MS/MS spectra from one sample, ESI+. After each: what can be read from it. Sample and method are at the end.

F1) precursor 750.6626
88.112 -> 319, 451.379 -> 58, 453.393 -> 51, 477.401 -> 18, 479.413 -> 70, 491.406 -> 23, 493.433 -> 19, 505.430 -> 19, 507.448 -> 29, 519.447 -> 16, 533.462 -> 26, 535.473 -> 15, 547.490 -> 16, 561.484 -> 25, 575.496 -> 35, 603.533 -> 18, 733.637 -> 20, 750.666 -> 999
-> The ion is C46H88NO6+. Class: Glycerolipids. Retention time: 560 s.
Annotated peaks: 451.379: C28H51O4+; 453.393: C28H53O4+; 491.406: C31H55O4+; 535.473: C34H63O4+; 547.490: C32H67O6+; 561.484: C36H65O4+ (loss of C10H23NO2); 603.533: C39H71O4+ (loss of C7H17NO2); 750.666: C46H88NO6+ precursor

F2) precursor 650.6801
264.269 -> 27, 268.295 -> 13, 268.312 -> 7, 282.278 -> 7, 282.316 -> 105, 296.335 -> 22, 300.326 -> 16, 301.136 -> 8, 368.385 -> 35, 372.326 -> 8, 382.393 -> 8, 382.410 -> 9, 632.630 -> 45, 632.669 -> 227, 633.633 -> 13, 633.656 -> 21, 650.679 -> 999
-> Likely formula C43H87NO2 ([M+H]+, ion C43H88NO2+). Class: Sphingolipids. Retention time: 565 s.
Annotated peaks: 264.269: C18H34N+; 282.316: C19H40N+; 300.326: C19H42NO+; 632.669: C43H86NO+ (loss of H2O); 633.656: C43H85O2+ (loss of NH3); 650.679: C43H88NO2+ precursor
Structure candidates for C43H87NO2 [M+H]+, most likely first: CCCCCCCCCCCCCCCCCCCCCCCC(=O)NC(CC)C(O)CCCCCCCCCCCCCCC (in silico) (8%); CCCCCCCCCCCCCCCCCCCCCCCC(=O)NC(C)C(O)CCCCCCCCCCCCCCCC (in silico) (7%); other (85%)

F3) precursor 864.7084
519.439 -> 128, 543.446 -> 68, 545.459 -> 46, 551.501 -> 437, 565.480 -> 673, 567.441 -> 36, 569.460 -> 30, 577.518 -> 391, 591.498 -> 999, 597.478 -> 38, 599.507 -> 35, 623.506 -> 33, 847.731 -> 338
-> Tentative composition C55H94NO6+. Retention time: 569 s.
Annotated peaks: 519.439: C33H59O4+; 551.501: C35H67O4+; 565.480: C35H65O5+; 577.518: C37H69O4+; 591.498: C37H67O5+

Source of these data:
Sample origin: Homo sapiens
This injection: neuropathy: no neuropathy; clinical group: Diabetic; material: plasma; method: reversed-phase LC-MS QTOF positive mode
Title: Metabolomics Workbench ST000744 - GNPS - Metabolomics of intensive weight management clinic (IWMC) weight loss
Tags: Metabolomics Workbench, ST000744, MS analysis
